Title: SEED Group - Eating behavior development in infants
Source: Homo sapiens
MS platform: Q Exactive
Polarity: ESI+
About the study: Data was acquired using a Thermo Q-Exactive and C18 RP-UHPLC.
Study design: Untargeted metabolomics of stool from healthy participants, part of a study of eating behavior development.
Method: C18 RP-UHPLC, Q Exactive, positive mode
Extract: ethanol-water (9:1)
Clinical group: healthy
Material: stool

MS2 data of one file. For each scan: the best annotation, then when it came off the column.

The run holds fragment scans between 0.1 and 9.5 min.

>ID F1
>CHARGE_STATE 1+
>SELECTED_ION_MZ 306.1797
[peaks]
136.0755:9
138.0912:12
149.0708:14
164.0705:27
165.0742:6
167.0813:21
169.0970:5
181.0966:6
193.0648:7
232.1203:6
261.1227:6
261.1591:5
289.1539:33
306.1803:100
Best ion formula, uncertain: C16H24N3O3+. Confidence 0.86. RT = 176 s.
Assigned peaks: 306.1803 C16H24N3O3+ precursor; 289.1539 C16H21N2O3+; 261.1591 C15H21N2O2+; 261.1227 C14H17N2O3+; 232.1203 C13H16N2O2+•; 181.0966 C9H13N2O2+; 169.0970 C8H13N2O2+; 167.0813 C8H11N2O2+; 164.0705 C9H10NO2+; 149.0708 C8H9N2O+; 138.0912 C8H12NO+; 136.0755 C8H10NO+

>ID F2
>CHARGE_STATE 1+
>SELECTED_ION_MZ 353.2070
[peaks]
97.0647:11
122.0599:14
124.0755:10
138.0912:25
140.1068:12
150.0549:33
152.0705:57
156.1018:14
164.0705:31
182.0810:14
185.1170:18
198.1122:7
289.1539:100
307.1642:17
Best ion formula, uncertain: C18H29N2O5+. Confidence 0.56. RT = 217 s.
Assigned peaks: 307.1642 C16H23N2O4+; 289.1539 C16H21N2O3+; 198.1122 C10H16NO3+; 185.1170 C10H17O3+; 182.0810 C9H12NO3+; 164.0705 C9H10NO2+; 156.1018 C8H14NO2+; 152.0705 C8H10NO2+; 150.0549 C8H8NO2+; 140.1068 C8H14NO+; 138.0912 C8H12NO+; 124.0755 C7H10NO+; 122.0599 C7H8NO+; 97.0647 C6H9O+

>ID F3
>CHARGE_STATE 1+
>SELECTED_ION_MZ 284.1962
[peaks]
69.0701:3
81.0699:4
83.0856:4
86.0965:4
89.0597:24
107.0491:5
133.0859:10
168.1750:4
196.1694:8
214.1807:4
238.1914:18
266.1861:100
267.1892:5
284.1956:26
Ion formula C14H26N3O3+; adduct and structure open. Confidence 0.97. RT = 211 s.
Assigned peaks: 284.1956 C14H26N3O3+ precursor; 266.1861 C14H24N3O2+; 238.1914 C13H24N3O+; 196.1694 C12H22NO+; 107.0491 C7H7O+

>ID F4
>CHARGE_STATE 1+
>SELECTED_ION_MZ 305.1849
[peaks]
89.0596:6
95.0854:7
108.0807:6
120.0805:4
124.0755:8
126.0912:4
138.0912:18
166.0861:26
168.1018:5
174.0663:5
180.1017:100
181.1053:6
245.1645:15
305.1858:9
Ion formula C17H25N2O3+; adduct and structure open. Confidence 0.98. RT = 194 s.
Assigned peaks: 305.1858 C17H25N2O3+ precursor; 245.1645 C15H21N2O+; 180.1017 C10H14NO2+; 168.1018 C9H14NO2+; 166.0861 C9H12NO2+; 138.0912 C8H12NO+; 126.0912 C7H12NO+; 124.0755 C7H10NO+; 120.0805 C8H10N+; 108.0807 C7H10N+; 95.0854 C7H11+

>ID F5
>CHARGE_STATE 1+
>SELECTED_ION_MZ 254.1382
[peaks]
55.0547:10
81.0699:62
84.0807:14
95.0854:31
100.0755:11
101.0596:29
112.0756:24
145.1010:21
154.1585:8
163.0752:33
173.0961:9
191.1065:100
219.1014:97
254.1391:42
Ion formula C13H20NO4+; adduct and structure open. Confidence 1.00. RT = 228 s.
Assigned peaks: 254.1391 C13H20NO4+ precursor; 219.1014 C13H15O3+; 191.1065 C12H15O2+; 173.0961 C12H13O+; 163.0752 C10H11O2+; 154.1585 C10H20N+; 145.1010 C11H13+; 101.0596 C5H9O2+; 95.0854 C7H11+; 81.0699 C6H9+; 55.0547 C4H7+

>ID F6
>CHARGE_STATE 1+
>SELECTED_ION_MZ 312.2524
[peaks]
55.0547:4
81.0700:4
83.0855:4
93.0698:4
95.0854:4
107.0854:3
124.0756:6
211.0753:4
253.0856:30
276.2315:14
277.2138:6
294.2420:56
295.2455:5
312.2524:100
Ion formula C18H34NO3+; adduct and structure open. Confidence 0.98. RT = 231 s.
Assigned peaks: 312.2524 C18H34NO3+ precursor; 294.2420 C18H32NO2+; 276.2315 C18H30NO+; 124.0756 C7H10NO+; 107.0854 C8H11+; 95.0854 C7H11+; 93.0698 C7H9+; 83.0855 C6H11+; 81.0700 C6H9+; 55.0547 C4H7+

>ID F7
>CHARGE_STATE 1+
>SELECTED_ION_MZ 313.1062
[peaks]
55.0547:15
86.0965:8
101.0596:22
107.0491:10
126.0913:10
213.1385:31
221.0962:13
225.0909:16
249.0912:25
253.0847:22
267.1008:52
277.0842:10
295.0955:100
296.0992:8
Likely formula C18H16O5 ([M+H]+, ion C18H17O5+). Confidence 0.93. RT = 205 s.
Assigned peaks: 295.0955 C18H15O4+; 277.0842 C18H13O3+; 267.1008 C17H15O3+; 253.0847 C16H13O3+; 249.0912 C17H13O2+; 225.0909 C15H13O2+; 221.0962 C16H13O+; 107.0491 C7H7O+; 101.0596 C5H9O2+; 55.0547 C4H7+
